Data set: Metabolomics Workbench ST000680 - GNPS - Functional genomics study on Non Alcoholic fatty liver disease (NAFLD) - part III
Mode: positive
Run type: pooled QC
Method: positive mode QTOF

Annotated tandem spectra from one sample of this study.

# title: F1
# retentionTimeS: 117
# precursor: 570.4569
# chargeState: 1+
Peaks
89.0602/31 C4H9O2+
133.0856/72 C6H13O3+
177.1114/44 C8H17O4+
221.1379/14 C10H21O5+
327.1998/16 C14H31O8+
371.2274/330 C16H35O9+ (C13H29N lost)
511.2782/41
512.3619/37
553.4316/61 C29H61O9+ (NH3 lost)
570.4573/1000 precursor
Interpretation: C29H64NO9+; most likely C29H60O9 as [M+NH4]+. No structure assigned.
Structure candidates for C29H60O9 [M+NH4]+, most likely first: CCCCCCCCCCCC(C)OCCOCCOCCOCCOCCOCCOCCOCCO (0.23) | CCCCCCCCCCCCCOCCOCCOCCOCCOCCOCCOCCOCCO (0.06) | CCCCCCC(CCCCCC)OCCOCCOCCOCCOCCOCCOCCOCCO (in silico) (0.03) | none of these (0.68)

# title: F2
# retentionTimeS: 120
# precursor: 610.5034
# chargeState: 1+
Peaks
209.1627/42
279.2304/131 C18H31O2+
389.3424/85 C26H45O2+
401.3423/53
403.3558/103 C27H47O2+
435.3488/146 C27H47O4+ (C9H21NO2 lost)
461.3745/50
510.3543/53
539.4441/109 C36H59O3+ (H9NO3 lost)
547.4742/47 C35H63O4+ (CH5NO2 lost)
548.3043/52
557.4564/525 C36H61O4+ (2 H2O + NH3 lost)
575.4654/1000 C36H63O5+ (H2O + NH3 lost)
593.4772/855 C36H65O6+ (NH3 lost)
610.5062/521 precursor
Interpretation: C36H68NO6+; most likely C36H64O6 as [M+NH4]+. No structure assigned.

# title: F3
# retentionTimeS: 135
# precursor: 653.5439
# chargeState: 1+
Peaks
59.0642/123
123.0924/104 C7H11N2+
295.1902/262 C17H27O4+
296.2007/241 C20H26NO+
355.2007/38
375.2126/31
375.2904/23
487.2772/26
551.4403/103 C32H59N2O5+ (C6H14O lost)
552.4164/84
552.4348/374 C33H60O6+•
593.3124/29
593.3907/88
593.4484/29
612.4577/109
633.4407/30
635.4404/50
653.5466/1000 precursor
Interpretation: The ion is C38H73N2O6+. This ion alone may not settle the call.

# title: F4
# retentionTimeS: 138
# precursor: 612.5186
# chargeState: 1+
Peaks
279.2305/82 C18H31O2+
295.1986/65
296.1973/45
391.3563/100 C26H47O2+
405.3702/68 C27H49O2+
421.3701/53 C27H49O3+ (C9H21NO3 lost)
435.3456/135
449.2538/49
525.3747/55
541.4609/48 C36H61O3+ (H9NO3 lost)
552.4398/72
559.4712/412 C36H63O4+ (2 H2O + NH3 lost)
577.4813/1000 C36H65O5+ (H2O + NH3 lost)
595.4929/785 C36H67O6+ (NH3 lost)
612.5165/268 precursor
Interpretation: C36H70NO6+; most likely C36H66O6 as [M+NH4]+. No structure assigned.

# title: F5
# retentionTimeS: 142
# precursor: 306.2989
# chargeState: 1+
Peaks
71.0895/50
89.0586/344
107.0704/982 C4H11O3+ (C13H29N lost)
169.1284/62
219.1750/105
289.2752/1000 C17H37O3+ (NH3 lost)
Interpretation: C17H40NO3+; most likely C17H36O3 as [M+NH4]+. No structure assigned. Likely class: Organooxygen compounds.
Structure candidates for C17H36O3 [M+NH4]+, most likely first: 2-(2-tridecoxyethoxy)ethanol, CCCCCCCCCCCCCOCCOCCO (0.44) | 2-[2-(11-methyldodecoxy)ethoxy]ethanol, CC(C)CCCCCCCCCCOCCOCCO (0.03) | none of these (0.53)

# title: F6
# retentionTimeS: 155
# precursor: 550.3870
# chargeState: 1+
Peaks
104.1078/26 C5H14NO+
119.0857/25 C9H11+
120.0899/9
124.9998/11 C2H6O4P+
184.0719/113 C9H12O4+•
398.2108/18
399.2128/11
532.3716/56
532.4590/16
533.2808/143
550.3874/1000 precursor
Interpretation: [M+H]+ of LPC 20:1, C28H56NO7P (rule-based lipid annotation).

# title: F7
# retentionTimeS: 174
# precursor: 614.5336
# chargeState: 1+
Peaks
245.2251/148 C18H29+
263.2357/271 C18H31O+
281.2470/1000 C18H33O2+
299.2573/309 C18H35O3+
317.2690/848 C18H37O4+
561.4859/150 C36H65O4+ (2 H2O + NH3 lost)
579.4962/420 C36H67O5+ (H2O + NH3 lost)
597.5097/466 C36H69O6+ (NH3 lost)
614.5336/457 precursor
Interpretation: C36H72NO6+; most likely C36H68O6 as [M+NH4]+. No structure assigned.

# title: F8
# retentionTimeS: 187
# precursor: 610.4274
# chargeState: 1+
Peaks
151.0750/254 C9H11O2+
417.3720/656 C28H49O2+ (C6H11NO6 lost)
441.3720/59 C30H49O2+ (C4H11NO6 lost)
482.3738/63
557.3870/208 C34H53O6+ (2 H2O + NH3 lost)
593.3964/48
610.4288/1000 precursor
Interpretation: C34H60NO8+; most likely C34H56O8 as [M+NH4]+. No structure assigned. Likely class: Prenol lipids.
Structure candidates for C34H56O8 [M+NH4]+, most likely first: Cc1c(OC2OC(C(=O)O)C(O)C(O)C2O)cc2c(c1C)OC(C)(CCCC(C)CCCC(C)CCCC(C)C)CC2 (in silico) (0.19) | none of these (0.81)

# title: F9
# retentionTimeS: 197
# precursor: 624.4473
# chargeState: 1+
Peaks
165.0904/365 C10H13O2+
431.3874/1000 C29H51O2+ (C6H11NO6 lost)
607.4216/151 C35H59O8+ (NH3 lost)
624.4432/836 precursor
Interpretation: C35H62NO8+; most likely C35H58O8 as [M+NH4]+. No structure assigned. Likely class: Prenol lipids.
Structure candidates for C35H58O8 [M+NH4]+, most likely first: Cc1c(C)c2c(c(C)c1OC1OC(C(=O)O)C(O)C(O)C1O)CCC(C)(CCCC(C)CCCC(C)CCCC(C)C)O2 (in silico) (0.23) | none of these (0.77)

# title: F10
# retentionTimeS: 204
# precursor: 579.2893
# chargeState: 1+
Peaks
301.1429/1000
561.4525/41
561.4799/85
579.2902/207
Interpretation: The ion is C32H44NaO8+.

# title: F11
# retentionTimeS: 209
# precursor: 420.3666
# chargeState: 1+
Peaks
385.3301/1000 C23H45O4+ (H2O + NH3 lost)
403.3425/614 C23H47O5+ (NH3 lost)
Interpretation: C23H50NO5+; most likely C23H46O5 as [M+NH4]+. No structure assigned.
Structure candidates for C23H46O5 [M+NH4]+, most likely first: [3-hydroxy-2,2-bis(hydroxymethyl)propyl] octadecanoate, CCCCCCCCCCCCCCCCCC(=O)OCC(CO)(CO)CO (0.07) | CC(C)CCCCCCCCCCCCCCC(=O)OCC(CO)(CO)CO (0.05) | none of these (0.88)

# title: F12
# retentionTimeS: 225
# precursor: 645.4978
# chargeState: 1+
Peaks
184.0733/264 C5H15NO4P+
481.2323/12
627.4827/24 C35H68N2O5P+ (H2O lost)
636.9471/31
645.4977/1000 precursor
Interpretation: sphingomyelin; SM 30:2;O2; C35H69N2O6P; [M+H]+. Sum composition; the individual chains are not resolved.
